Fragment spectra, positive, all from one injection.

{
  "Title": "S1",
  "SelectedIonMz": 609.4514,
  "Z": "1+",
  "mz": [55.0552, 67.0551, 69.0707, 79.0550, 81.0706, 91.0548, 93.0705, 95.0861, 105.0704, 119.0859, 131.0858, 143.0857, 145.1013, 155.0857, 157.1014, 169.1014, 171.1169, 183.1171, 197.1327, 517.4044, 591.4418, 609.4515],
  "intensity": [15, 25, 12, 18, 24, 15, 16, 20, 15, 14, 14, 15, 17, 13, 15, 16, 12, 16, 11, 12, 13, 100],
  "annotation": ["C4H7+", "C5H7+", "C5H9+", "C6H7+", "C6H9+", "C7H7+", "C7H9+", "C7H11+", "C8H9+", "C9H11+", "C10H11+", "C11H11+", "C11H13+", "C12H11+", "C12H13+", "C13H13+", "C13H15+", "C14H15+", "C15H17+", "C36H53O2+ (C3H8O3 lost)", "C39H59O4+ (H2O lost)", "C39H61O5+ precursor"]
}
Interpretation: Ion formula C39H61O5+; adduct and structure open. Energy setting: 27.5.

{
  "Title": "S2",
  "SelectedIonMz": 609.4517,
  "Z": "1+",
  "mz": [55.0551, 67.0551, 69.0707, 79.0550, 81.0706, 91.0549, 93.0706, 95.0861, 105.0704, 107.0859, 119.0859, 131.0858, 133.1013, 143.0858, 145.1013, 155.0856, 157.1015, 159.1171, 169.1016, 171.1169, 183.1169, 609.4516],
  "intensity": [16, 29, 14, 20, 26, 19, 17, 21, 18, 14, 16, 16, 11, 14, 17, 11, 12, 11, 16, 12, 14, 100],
  "annotation": ["C4H7+", "C5H7+", "C5H9+", "C6H7+", "C6H9+", "C7H7+", "C7H9+", "C7H11+", "C8H9+", "C8H11+", "C9H11+", "C10H11+", "C10H13+", "C11H11+", "C11H13+", "C12H11+", "C12H13+", "C12H15+", "C13H13+", "C13H15+", "C14H15+", "C39H61O5+ precursor"]
}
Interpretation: Ion formula C39H61O5+; adduct and structure open. Energy setting: 27.5.

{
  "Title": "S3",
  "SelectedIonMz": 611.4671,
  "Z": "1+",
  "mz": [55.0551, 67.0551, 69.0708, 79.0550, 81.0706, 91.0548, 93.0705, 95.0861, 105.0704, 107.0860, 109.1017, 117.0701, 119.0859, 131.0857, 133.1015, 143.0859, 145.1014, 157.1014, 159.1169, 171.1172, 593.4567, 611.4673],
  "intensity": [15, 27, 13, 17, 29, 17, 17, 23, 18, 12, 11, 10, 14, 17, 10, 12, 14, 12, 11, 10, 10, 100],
  "annotation": ["C4H7+", "C5H7+", "C5H9+", "C6H7+", "C6H9+", "C7H7+", "C7H9+", "C7H11+", "C8H9+", "C8H11+", "C8H13+", "C9H9+", "C9H11+", "C10H11+", "C10H13+", "C11H11+", "C11H13+", "C12H13+", "C12H15+", "C13H15+", "C39H61O4+ (H2O lost)", "C39H63O5+ precursor"]
}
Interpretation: Ion formula C39H63O5+; adduct and structure open. Energy setting: 27.5.

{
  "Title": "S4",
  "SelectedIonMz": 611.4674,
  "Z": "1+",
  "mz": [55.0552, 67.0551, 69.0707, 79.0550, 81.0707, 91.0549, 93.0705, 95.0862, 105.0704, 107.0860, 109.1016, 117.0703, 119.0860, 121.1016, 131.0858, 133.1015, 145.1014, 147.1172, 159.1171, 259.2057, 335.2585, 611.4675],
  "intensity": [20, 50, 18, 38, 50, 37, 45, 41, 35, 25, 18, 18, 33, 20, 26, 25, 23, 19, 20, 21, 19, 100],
  "annotation": ["C4H7+", "C5H7+", "C5H9+", "C6H7+", "C6H9+", "C7H7+", "C7H9+", "C7H11+", "C8H9+", "C8H11+", "C8H13+", "C9H9+", "C9H11+", "C9H13+", "C10H11+", "C10H13+", "C11H13+", "C11H15+", "C12H15+", "C18H27O+", "C21H35O3+", "C39H63O5+ precursor"]
}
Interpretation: Ion formula C39H63O5+; adduct and structure open. Energy setting: 27.5.

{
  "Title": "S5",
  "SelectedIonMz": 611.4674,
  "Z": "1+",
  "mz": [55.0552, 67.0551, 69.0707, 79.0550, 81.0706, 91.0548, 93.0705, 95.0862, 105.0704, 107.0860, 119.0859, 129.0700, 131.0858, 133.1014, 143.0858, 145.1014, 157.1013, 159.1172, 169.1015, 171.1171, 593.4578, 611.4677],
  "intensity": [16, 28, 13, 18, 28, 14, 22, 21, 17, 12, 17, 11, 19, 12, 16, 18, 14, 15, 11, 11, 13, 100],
  "annotation": ["C4H7+", "C5H7+", "C5H9+", "C6H7+", "C6H9+", "C7H7+", "C7H9+", "C7H11+", "C8H9+", "C8H11+", "C9H11+", "C10H9+", "C10H11+", "C10H13+", "C11H11+", "C11H13+", "C12H13+", "C12H15+", "C13H13+", "C13H15+", "C39H61O4+ (H2O lost)", "C39H63O5+ precursor"]
}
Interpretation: Ion formula C39H63O5+; adduct and structure open. Energy setting: 27.5.

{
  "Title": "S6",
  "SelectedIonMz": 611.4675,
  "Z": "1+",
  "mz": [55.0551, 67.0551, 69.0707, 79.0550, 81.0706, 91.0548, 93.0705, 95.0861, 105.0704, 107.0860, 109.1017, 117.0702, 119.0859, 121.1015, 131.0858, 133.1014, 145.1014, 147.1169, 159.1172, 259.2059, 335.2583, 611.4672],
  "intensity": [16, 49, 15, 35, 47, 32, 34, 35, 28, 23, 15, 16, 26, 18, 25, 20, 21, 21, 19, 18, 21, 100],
  "annotation": ["C4H7+", "C5H7+", "C5H9+", "C6H7+", "C6H9+", "C7H7+", "C7H9+", "C7H11+", "C8H9+", "C8H11+", "C8H13+", "C9H9+", "C9H11+", "C9H13+", "C10H11+", "C10H13+", "C11H13+", "C11H15+", "C12H15+", "C18H27O+", "C21H35O3+", "C39H63O5+ precursor"]
}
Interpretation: Ion formula C39H63O5+; adduct and structure open. Energy setting: 27.5.

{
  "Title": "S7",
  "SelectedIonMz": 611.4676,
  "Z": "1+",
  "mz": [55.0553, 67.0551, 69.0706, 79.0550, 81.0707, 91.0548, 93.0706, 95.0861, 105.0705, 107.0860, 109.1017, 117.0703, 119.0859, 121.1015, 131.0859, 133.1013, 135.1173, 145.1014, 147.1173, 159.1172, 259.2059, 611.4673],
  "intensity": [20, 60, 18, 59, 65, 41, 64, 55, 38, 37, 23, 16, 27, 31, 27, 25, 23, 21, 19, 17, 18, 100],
  "annotation": ["C4H7+", "C5H7+", "C5H9+", "C6H7+", "C6H9+", "C7H7+", "C7H9+", "C7H11+", "C8H9+", "C8H11+", "C8H13+", "C9H9+", "C9H11+", "C9H13+", "C10H11+", "C10H13+", "C10H15+", "C11H13+", "C11H15+", "C12H15+", "C18H27O+", "C39H63O5+ precursor"]
}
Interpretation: Ion formula C39H63O5+; adduct and structure open. Energy setting: 27.5.

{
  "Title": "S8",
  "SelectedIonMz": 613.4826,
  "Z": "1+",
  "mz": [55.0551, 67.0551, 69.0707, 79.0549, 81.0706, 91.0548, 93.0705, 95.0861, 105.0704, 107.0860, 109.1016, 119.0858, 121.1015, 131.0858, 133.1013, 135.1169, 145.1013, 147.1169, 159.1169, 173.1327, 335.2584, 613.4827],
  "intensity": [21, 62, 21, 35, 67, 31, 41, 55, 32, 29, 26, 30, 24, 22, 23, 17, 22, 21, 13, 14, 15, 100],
  "annotation": ["C4H7+", "C5H7+", "C5H9+", "C6H7+", "C6H9+", "C7H7+", "C7H9+", "C7H11+", "C8H9+", "C8H11+", "C8H13+", "C9H11+", "C9H13+", "C10H11+", "C10H13+", "C10H15+", "C11H13+", "C11H15+", "C12H15+", "C13H17+", "C21H35O3+", "C39H65O5+ precursor"]
}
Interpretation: C39H65O5+; most likely C39H64O5 as [M+H]+. No structure assigned. Energy setting: 27.5.

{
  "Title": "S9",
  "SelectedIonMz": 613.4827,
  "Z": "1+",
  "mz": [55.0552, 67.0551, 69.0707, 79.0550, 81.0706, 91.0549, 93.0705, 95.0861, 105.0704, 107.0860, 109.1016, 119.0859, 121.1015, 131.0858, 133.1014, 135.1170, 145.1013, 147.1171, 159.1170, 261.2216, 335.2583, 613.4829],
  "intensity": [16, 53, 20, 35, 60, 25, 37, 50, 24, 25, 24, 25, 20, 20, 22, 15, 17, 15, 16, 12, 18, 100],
  "annotation": ["C4H7+", "C5H7+", "C5H9+", "C6H7+", "C6H9+", "C7H7+", "C7H9+", "C7H11+", "C8H9+", "C8H11+", "C8H13+", "C9H11+", "C9H13+", "C10H11+", "C10H13+", "C10H15+", "C11H13+", "C11H15+", "C12H15+", "C18H29O+", "C21H35O3+", "C39H65O5+ precursor"]
}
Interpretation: C39H65O5+; most likely C39H64O5 as [M+H]+. No structure assigned. Energy setting: 27.5.

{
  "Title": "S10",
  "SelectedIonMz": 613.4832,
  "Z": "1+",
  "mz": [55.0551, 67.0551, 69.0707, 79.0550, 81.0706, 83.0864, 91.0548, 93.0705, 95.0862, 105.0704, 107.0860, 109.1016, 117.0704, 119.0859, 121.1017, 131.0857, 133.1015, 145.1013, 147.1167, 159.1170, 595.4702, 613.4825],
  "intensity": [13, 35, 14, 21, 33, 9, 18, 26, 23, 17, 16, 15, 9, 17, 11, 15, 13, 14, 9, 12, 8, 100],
  "annotation": ["C4H7+", "C5H7+", "C5H9+", "C6H7+", "C6H9+", "C6H11+", "C7H7+", "C7H9+", "C7H11+", "C8H9+", "C8H11+", "C8H13+", "C9H9+", "C9H11+", "C9H13+", "C10H11+", "C10H13+", "C11H13+", "C11H15+", "C12H15+", "", "C39H65O5+ precursor"]
}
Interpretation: C39H65O5+; most likely C39H64O5 as [M+H]+. No structure assigned. Likely class: Glycerolipids. Energy setting: 27.5.

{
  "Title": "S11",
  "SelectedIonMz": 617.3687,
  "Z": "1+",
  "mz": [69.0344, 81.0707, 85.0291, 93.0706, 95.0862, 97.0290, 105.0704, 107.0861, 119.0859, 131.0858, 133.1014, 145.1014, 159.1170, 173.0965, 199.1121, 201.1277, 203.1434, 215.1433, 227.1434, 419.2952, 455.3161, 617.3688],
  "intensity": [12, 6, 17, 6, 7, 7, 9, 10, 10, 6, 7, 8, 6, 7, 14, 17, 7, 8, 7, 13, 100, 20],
  "annotation": ["C4H5O+", "C6H9+", "C4H5O2+", "C7H9+", "C7H11+", "C5H5O2+", "C8H9+", "C8H11+", "C9H11+", "C10H11+", "C10H13+", "C11H13+", "C12H15+", "C12H13O+", "C14H15O+", "C14H17O+", "C14H19O+", "C15H19O+", "C16H19O+", "C29H39O2+", "C29H43O4+", "C35H53O9+ precursor"]
}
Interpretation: C35H53O9+; most likely C35H52O9 as [M+H]+. No structure assigned. Energy setting: 27.5.

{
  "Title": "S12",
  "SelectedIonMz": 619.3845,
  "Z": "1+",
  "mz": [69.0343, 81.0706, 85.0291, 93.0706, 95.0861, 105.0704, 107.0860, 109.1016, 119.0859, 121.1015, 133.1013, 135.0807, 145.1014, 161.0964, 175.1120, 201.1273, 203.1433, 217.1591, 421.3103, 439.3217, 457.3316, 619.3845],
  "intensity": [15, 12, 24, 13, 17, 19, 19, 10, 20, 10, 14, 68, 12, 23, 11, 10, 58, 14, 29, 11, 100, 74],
  "annotation": ["C4H5O+", "C6H9+", "C4H5O2+", "C7H9+", "C7H11+", "C8H9+", "C8H11+", "C8H13+", "C9H11+", "C9H13+", "C10H13+", "C9H11O+", "C11H13+", "C11H13O+", "C12H15O+", "C14H17O+", "C14H19O+", "C15H21O+", "C29H41O2+", "C29H43O3+", "C29H45O4+", "C35H55O9+ precursor"]
}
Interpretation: C35H55O9+; most likely C35H54O9 as [M+H]+. No structure assigned. Energy setting: 27.5.

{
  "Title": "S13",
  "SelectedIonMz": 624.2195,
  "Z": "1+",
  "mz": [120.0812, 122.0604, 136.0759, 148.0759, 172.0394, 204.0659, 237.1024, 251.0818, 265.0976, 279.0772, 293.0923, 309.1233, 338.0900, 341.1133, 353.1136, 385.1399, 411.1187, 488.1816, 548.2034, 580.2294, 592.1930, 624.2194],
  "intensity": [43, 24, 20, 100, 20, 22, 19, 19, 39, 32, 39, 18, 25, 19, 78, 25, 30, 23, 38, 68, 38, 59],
  "annotation": ["C8H10N+", "C7H8NO+", "C8H10NO+", "C9H10NO+", "C10H6NO2+", "C11H10NO3+", "C15H13N2O+", "C15H11N2O2+", "C16H13N2O2+", "C16H11N2O3+", "C17H13N2O3+", "C18H17N2O3+", "C18H14N2O5+•", "C18H17N2O5+", "C19H17N2O5+", "C20H21N2O6+", "C21H19N2O7+", "C27H26N3O6+", "C29H30N3O8+ (C2H4O3 lost)", "C30H34N3O9+ (CO2 lost)", "C30H30N3O10+ (CH4O lost)", "C31H34N3O11+ precursor"]
}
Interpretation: C31H34N3O11+; most likely C31H33N3O11 as [M+H]+. No structure assigned. Energy setting: 27.5.

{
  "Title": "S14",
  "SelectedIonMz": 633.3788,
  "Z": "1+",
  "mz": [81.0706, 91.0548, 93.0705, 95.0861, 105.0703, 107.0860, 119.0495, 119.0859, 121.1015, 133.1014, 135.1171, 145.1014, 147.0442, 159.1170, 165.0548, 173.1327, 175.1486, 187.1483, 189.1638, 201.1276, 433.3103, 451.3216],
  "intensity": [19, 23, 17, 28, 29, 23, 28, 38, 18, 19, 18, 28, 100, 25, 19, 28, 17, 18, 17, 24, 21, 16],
  "annotation": ["C6H9+", "C7H7+", "C7H9+", "C7H11+", "C8H9+", "C8H11+", "C8H7O+", "C9H11+", "C9H13+", "C10H13+", "C10H15+", "C11H13+", "C9H7O2+", "C12H15+", "C9H9O3+", "C13H17+", "C13H19+", "C14H19+", "C14H21+", "C14H17O+", "C30H41O2+", "C30H43O3+"]
}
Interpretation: C39H53O7+; most likely C39H52O7 as [M+H]+. No structure assigned. Energy setting: 27.5.

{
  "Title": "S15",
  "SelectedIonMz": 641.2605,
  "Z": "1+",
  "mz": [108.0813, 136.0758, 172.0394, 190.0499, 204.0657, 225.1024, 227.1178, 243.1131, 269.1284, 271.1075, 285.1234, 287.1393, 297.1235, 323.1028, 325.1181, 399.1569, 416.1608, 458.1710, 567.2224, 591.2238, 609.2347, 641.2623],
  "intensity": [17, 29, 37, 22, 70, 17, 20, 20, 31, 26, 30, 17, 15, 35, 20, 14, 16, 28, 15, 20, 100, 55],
  "annotation": ["C7H10N+", "C8H10NO+", "C10H6NO2+", "C10H8NO3+", "C11H10NO3+", "C14H13N2O+", "C14H15N2O+", "C14H15N2O2+", "C16H17N2O2+", "C15H15N2O3+", "C16H17N2O3+", "C16H19N2O3+", "C17H17N2O3+", "C18H15N2O4+", "C18H17N2O4+", "C21H23N2O6+", "C24H22N3O4+", "C26H24N3O5+", "", "C34H31N4O6+ (CH6O2 lost)", "C34H33N4O7+ (CH4O lost)", "C35H37N4O8+ precursor"]
}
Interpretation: C35H37N4O8+; most likely C35H36N4O8 as [M+H]+. No structure assigned. Likely class: Tetrapyrroles and derivatives. Energy setting: 27.5.
Possible structures for C35H36N4O8 [M+H]+ (probability): C=CC1=C(C)C(C=c2[nH]c(=C3c4[nH]c(Cc5[nH]c(C=O)c(C)c5CCO)c(C)c4C(=O)C3C(=O)OC)c(CCC(=O)O)c2C)=NC1=O, p=12% | C=CC1=C(C)C(=Cc2[nH]c(C3c4[nH]c(Cc5[nH]c(C=O)c(C=O)c5CC)c(C)c4C(=O)C3C(=O)OC)c(CCC(=O)O)c2C)NC1=O (in silico), p=9% | not listed, p=79%

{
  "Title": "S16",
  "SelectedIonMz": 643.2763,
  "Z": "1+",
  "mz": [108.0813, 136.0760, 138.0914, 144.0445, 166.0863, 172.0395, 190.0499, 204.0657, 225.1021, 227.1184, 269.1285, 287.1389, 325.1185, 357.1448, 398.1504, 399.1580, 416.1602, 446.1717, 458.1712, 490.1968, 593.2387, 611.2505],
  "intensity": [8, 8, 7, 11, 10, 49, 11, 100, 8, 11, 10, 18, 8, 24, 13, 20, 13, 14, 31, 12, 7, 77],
  "annotation": ["", "C8H10NO+", "C8H12NO+", "", "C9H12NO2+", "C10H6NO2+", "C10H8NO3+", "C11H10NO3+", "", "C14H15N2O+", "C16H17N2O2+", "C16H19N2O3+", "C18H17N2O4+", "C19H21N2O5+", "C24H20N3O3+", "C24H21N3O3+•", "C24H22N3O4+", "C25H24N3O5+", "C26H24N3O5+", "", "", "C34H35N4O7+ (CH4O lost)"]
}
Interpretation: Level 3: C35H38N4O8 | [M+H]+ | Ep-PxB-6 or isomer | c1(C)c(C=O)[nH]c(Cc2[nH]c3c(c2C)C(=O)C(C(=O)OC)C3c2[nH]c(C=C3NC(=O)C(C=C)=C3C)c(C)c2CCC(=O)O)c1CCO. Energy setting: 27.5.

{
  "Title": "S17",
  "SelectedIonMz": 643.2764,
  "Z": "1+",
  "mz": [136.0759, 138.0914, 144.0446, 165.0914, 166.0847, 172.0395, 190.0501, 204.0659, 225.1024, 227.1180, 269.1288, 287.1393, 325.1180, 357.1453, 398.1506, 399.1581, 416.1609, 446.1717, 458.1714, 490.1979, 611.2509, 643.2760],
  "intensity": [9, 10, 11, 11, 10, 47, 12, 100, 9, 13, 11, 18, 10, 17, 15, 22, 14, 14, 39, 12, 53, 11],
  "annotation": ["C8H10NO+", "C8H12NO+", "", "", "", "C10H6NO2+", "C10H8NO3+", "C11H10NO3+", "", "C14H15N2O+", "C16H17N2O2+", "C16H19N2O3+", "", "C19H21N2O5+", "C24H20N3O3+", "C24H21N3O3+•", "C24H22N3O4+", "C25H24N3O5+", "C26H24N3O5+", "C27H28N3O6+", "C34H35N4O7+ (CH4O lost)", "C35H39N4O8+ precursor"]
}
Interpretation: Tentative: Ep-PxB-6 (C35H38N4O8, [M+H]+), c1(C=C2NC(=O)C(C=C)=C2C)[nH]c(C2c3[nH]c(Cc4[nH]c(C=O)c(C)c4CCO)c(C)c3C(=O)C2C(=O)OC)c(CCC(=O)O)c1C, or a close isomer. Energy setting: 27.5.

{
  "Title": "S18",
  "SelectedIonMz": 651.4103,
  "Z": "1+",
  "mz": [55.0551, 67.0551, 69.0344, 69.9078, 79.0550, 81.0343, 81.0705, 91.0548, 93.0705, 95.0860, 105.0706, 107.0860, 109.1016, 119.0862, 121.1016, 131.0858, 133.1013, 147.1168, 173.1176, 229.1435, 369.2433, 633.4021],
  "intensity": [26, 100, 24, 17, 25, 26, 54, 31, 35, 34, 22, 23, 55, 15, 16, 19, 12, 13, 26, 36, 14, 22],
  "annotation": ["C4H7+", "C5H7+", "C4H5O+", "", "C6H7+", "C5H5O+", "C6H9+", "C7H7+", "C7H9+", "C7H11+", "C8H9+", "C8H11+", "C8H13+", "C9H11+", "C9H13+", "C10H11+", "C10H13+", "C11H15+", "C9H17O3+", "C12H21O4+", "C24H33O3+", "C36H57O9+ (H2O lost)"]
}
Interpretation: Ion formula C36H59O10+; adduct and structure open. Energy setting: 27.5.

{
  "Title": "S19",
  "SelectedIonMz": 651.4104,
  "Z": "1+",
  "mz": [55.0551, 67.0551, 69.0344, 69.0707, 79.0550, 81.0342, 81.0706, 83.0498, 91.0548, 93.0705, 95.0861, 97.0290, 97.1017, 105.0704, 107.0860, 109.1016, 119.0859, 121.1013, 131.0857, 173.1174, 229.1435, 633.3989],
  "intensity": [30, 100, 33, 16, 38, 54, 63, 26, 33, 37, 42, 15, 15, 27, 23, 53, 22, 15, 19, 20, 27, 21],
  "annotation": ["C4H7+", "C5H7+", "C4H5O+", "C5H9+", "C6H7+", "C5H5O+", "C6H9+", "C5H7O+", "C7H7+", "C7H9+", "C7H11+", "C5H5O2+", "C7H13+", "C8H9+", "C8H11+", "C8H13+", "C9H11+", "C9H13+", "C10H11+", "C9H17O3+", "C12H21O4+", ""]
}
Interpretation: Ion formula C36H59O10+; adduct and structure open. Energy setting: 27.5.

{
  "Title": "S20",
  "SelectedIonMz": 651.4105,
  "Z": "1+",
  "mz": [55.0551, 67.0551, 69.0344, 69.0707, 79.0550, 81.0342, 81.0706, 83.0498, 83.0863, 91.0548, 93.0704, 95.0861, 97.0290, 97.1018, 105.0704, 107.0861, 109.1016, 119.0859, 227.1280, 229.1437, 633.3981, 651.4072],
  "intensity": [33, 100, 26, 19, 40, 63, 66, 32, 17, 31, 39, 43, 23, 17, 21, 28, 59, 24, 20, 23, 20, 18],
  "annotation": ["C4H7+", "C5H7+", "C4H5O+", "C5H9+", "C6H7+", "C5H5O+", "C6H9+", "C5H7O+", "C6H11+", "C7H7+", "C7H9+", "C7H11+", "C5H5O2+", "C7H13+", "C8H9+", "C8H11+", "C8H13+", "C9H11+", "C12H19O4+", "C12H21O4+", "", "C36H59O10+ precursor"]
}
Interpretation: Ion formula C36H59O10+; adduct and structure open. Energy setting: 27.5.

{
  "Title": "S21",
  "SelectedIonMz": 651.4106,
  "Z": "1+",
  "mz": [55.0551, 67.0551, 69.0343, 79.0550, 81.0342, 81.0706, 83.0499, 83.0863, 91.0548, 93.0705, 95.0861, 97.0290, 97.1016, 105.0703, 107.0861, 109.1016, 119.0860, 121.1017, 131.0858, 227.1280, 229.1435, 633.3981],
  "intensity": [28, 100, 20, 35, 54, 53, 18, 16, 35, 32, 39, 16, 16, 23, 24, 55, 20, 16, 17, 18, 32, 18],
  "annotation": ["C4H7+", "C5H7+", "C4H5O+", "C6H7+", "C5H5O+", "C6H9+", "C5H7O+", "C6H11+", "C7H7+", "C7H9+", "C7H11+", "C5H5O2+", "C7H13+", "C8H9+", "C8H11+", "C8H13+", "C9H11+", "C9H13+", "C10H11+", "C12H19O4+", "C12H21O4+", ""]
}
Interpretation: Ion formula C36H59O10+; adduct and structure open. Energy setting: 27.5.

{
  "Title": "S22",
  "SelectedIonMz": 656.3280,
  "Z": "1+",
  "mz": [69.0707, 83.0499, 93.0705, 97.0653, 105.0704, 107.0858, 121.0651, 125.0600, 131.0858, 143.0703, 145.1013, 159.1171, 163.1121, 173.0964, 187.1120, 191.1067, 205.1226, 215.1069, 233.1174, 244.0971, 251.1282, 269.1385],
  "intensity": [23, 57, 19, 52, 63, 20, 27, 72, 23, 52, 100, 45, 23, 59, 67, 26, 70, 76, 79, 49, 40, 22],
  "annotation": ["C5H9+", "C5H7O+", "C7H9+", "C6H9O+", "C8H9+", "C8H11+", "C8H9O+", "C7H9O2+", "C10H11+", "C7H11O3+", "C11H13+", "C12H15+", "C11H15O+", "C12H13O+", "C13H15O+", "C12H15O2+", "C13H17O2+", "C14H15O2+", "C14H17O3+", "C14H14NO3+", "C14H19O4+", "C14H21O5+"]
}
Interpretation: Ion formula C32H50NO13+; adduct and structure open. Energy setting: 27.5.

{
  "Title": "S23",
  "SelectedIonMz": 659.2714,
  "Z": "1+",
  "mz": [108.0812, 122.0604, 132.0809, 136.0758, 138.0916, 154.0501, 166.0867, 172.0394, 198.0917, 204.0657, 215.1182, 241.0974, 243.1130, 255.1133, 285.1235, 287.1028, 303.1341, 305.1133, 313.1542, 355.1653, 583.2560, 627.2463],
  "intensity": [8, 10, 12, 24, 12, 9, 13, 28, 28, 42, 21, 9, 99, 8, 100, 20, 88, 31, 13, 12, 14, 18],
  "annotation": ["C7H10N+", "C7H8NO+", "C9H10N+", "C8H10NO+", "C8H12NO+", "C7H8NO3+", "C9H12NO2+", "C10H6NO2+", "C13H12NO+", "C11H10NO3+", "C13H15N2O+", "C14H13N2O2+", "C14H15N2O2+", "C15H15N2O2+", "C16H17N2O3+", "C15H15N2O4+", "C16H19N2O4+", "C15H17N2O5+", "", "C20H23N2O4+", "C33H35N4O6+ (C2H4O3 lost)", "C34H35N4O8+ (CH4O lost)"]
}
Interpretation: C35H39N4O9+; most likely C35H38N4O9 as [M+H]+. No structure assigned. Likely class: Tetrapyrroles and derivatives. Energy setting: 27.5.
Possible structures for C35H38N4O9 [M+H]+ (probability): COC(=O)C1C(=O)c2c([nH]c(Cc3[nH]c(C=O)c(C)c3CCO)c2C)C1c1[nH]c(C=C2NC(=O)C(C3CO3)=C2C)c(C)c1CCC(=O)O (in silico), p=10% | not listed, p=90%

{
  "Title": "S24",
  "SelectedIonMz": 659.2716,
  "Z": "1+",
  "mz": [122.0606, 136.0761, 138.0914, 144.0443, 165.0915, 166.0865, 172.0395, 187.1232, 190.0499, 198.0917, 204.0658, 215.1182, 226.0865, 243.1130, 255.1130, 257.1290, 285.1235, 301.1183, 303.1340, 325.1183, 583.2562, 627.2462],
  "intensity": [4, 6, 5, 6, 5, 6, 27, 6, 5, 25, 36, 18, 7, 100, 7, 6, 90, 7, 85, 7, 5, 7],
  "annotation": ["C7H8NO+", "C8H10NO+", "C8H12NO+", "C9H6NO+", "C10H13O2+", "C9H12NO2+", "C10H6NO2+", "C12H15N2+", "C10H8NO3+", "C13H12NO+", "C11H10NO3+", "C13H15N2O+", "C14H12NO2+", "C14H15N2O2+", "C15H15N2O2+", "C15H17N2O2+", "C16H17N2O3+", "C16H17N2O4+", "C16H19N2O4+", "C18H17N2O4+", "C33H35N4O6+ (C2H4O3 lost)", "C34H35N4O8+ (CH4O lost)"]
}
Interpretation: C35H39N4O9+; most likely C35H38N4O9 as [M+H]+. No structure assigned. Energy setting: 27.5.
Possible structures for C35H38N4O9 [M+H]+ (probability): COC(=O)C1C(=O)c2c([nH]c(Cc3[nH]c(C=O)c(C)c3CCO)c2C)C1c1[nH]c(C=C2NC(=O)C(C3CO3)=C2C)c(C)c1CCC(=O)O (in silico), p=10% | not listed, p=90%

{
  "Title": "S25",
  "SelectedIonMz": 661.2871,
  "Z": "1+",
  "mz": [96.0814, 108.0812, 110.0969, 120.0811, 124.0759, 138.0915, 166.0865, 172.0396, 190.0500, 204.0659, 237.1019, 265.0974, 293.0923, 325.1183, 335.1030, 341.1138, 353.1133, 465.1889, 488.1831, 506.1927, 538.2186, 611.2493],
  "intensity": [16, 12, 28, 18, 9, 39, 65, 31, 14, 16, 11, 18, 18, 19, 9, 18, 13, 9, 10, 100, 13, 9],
  "annotation": ["C6H10N+", "C7H10N+", "C7H12N+", "C8H10N+", "C7H10NO+", "C8H12NO+", "C9H12NO2+", "C10H6NO2+", "C10H8NO3+", "C11H10NO3+", "C15H13N2O+", "C16H13N2O2+", "C17H13N2O3+", "C18H17N2O4+", "C19H15N2O4+", "C18H17N2O5+", "C19H17N2O5+", "C22H29N2O9+", "C27H26N3O6+", "C27H28N3O7+", "C28H32N3O8+", ""]
}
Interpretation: C35H41N4O9+; most likely C35H40N4O9 as [M+H]+. No structure assigned. Likely class: Tetrapyrroles and derivatives. Energy setting: 27.5.

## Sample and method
Species named by the depositors: Perilla frutescens
Instrument: Q Exactive
Project: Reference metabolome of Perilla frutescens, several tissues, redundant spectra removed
